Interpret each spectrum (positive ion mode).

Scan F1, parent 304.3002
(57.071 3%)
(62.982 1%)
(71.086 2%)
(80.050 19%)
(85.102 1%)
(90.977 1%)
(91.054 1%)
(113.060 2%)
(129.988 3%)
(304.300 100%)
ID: Cetylpyridinium, CCCCCCCCCCCCCCCC[n+]1ccccc1 or a close isomer (C21H38N, [M]+). tR 4.1 min.
Assigned peaks: 304.300 C21H38N+ precursor; 85.102 C6H13+; 80.050 C5H6N+; 71.086 C5H11+; 57.071 C4H9+
Structure candidates for C21H38N [M]+, most likely first: Cetylpyridinium, CCCCCCCCCCCCCCCC[n+]1ccccc1 (0.91); other (0.09)

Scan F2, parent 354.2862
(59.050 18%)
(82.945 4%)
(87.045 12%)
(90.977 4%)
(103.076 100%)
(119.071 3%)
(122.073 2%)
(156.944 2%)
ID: Ion C17H40NO6+, likely [M+NH4]+ of C17H36O6; structure open. tR 4.2 min.
Assigned peaks: 103.076 C5H11O2+; 87.045 C4H7O2+; 59.050 C3H7O+
Structure candidates for C17H36O6 [M+NH4]+, most likely first: CCCCOCCOCCOCOCCOCCOCCCC (0.41); other (0.59)

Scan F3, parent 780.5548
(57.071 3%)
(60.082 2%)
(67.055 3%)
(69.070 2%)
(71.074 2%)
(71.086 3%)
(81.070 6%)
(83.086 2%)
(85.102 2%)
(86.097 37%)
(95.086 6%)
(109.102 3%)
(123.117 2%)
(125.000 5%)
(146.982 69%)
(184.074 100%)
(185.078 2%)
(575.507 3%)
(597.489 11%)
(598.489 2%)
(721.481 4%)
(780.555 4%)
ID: Composition C42H80NNaO8P+; not identified further. tR 4.2 min.
Assigned peaks: 780.555 C42H80NNaO8P+ precursor; 721.481 C39H71NaO8P+ (C3H9N lost); 146.982 C2H5NaO4P+; 95.086 C7H11+; 86.097 C5H12N+; 81.070 C6H9+

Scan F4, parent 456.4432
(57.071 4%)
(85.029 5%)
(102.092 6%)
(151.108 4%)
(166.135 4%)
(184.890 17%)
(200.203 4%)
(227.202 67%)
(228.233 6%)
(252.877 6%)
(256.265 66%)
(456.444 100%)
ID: Composition C28H58NO3+; not identified further. tR 4.3 min.
Assigned peaks: 456.444 C28H58NO3+ precursor; 256.265 C16H34NO+; 228.233 C14H30NO+; 227.202 C14H27O2+; 200.203 C12H26NO+; 102.092 C5H12NO+; 85.029 C4H5O2+; 57.071 C4H9+

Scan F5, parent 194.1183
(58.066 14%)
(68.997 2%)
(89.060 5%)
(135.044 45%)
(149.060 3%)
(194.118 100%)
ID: Ion C11H16NO2+, likely [M+H]+ of C11H15NO2; structure open. tR 4.4 min.
Assigned peaks: 194.118 C11H16NO2+ precursor; 149.060 C9H9O2+ (C2H7N lost); 135.044 C8H7O2+ (C3H9N lost); 68.997 C3HO2+; 58.066 C3H8N+
Structure candidates for C11H15NO2 [M+H]+, most likely first: 1,3-Benzodioxolylbutanamine, CCC(N)Cc1ccc2c(c1)OCO2 (0.14); 3-[[ethyl(methyl)amino]methyl]benzoic acid, CCN(C)Cc1cccc(C(=O)O)c1 (0.04); other (0.82)

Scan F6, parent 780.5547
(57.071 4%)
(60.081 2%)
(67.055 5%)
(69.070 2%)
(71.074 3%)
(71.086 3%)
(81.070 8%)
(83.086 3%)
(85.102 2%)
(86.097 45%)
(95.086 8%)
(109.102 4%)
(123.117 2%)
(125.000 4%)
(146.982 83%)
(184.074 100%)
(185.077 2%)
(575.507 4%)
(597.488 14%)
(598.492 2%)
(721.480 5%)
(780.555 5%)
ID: Composition C42H80NNaO8P+; not identified further. tR 4.5 min.
Assigned peaks: 780.555 C42H80NNaO8P+ precursor; 721.480 C39H71NaO8P+ (C3H9N lost); 146.982 C2H5NaO4P+; 95.086 C7H11+; 86.097 C5H12N+; 81.070 C6H9+; 67.055 C5H7+; 57.071 C4H9+

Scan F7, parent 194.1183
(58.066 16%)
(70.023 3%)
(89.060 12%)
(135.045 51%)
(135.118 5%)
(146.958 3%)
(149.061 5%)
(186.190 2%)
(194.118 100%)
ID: Composition C11H16NO2+; not identified further. tR 4.6 min.
Assigned peaks: 194.118 C11H16NO2+ precursor; 149.061 C9H9O2+ (C2H7N lost); 135.118 C10H15+ (CHNO2 lost); 135.045 C8H7O2+ (C3H9N lost); 58.066 C3H8N+
Structure candidates, most likely first: (3-carboxyphenyl)methyl-trimethylazanium, C[N+](C)(C)Cc1cccc(C(=O)O)c1 as [M]+ (0.22); (4-carboxyphenyl)methyl-trimethylazanium, C[N+](C)(C)Cc1ccc(C(=O)O)cc1 as [M]+ (0.17); 1,3-Benzodioxolylbutanamine, CCC(N)Cc1ccc2c(c1)OCO2 as [M+H]+ (0.11); C[N+](C)(C)CC(=O)c1ccc(O)cc1 as [M]+ (in silico) (0.03); other (0.47)

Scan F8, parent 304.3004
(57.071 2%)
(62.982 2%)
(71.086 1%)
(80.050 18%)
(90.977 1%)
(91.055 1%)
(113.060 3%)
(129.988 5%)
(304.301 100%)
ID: Cetylpyridinium, CCCCCCCCCCCCCCCC[n+]1ccccc1 or a close isomer (C21H38N, [M]+). tR 4.7 min.
Assigned peaks: 304.301 C21H38N+ precursor; 91.055 C7H7+; 80.050 C5H6N+; 71.086 C5H11+; 57.071 C4H9+
Structure candidates for C21H38N [M]+, most likely first: Cetylpyridinium, CCCCCCCCCCCCCCCC[n+]1ccccc1 (0.91); other (0.09)
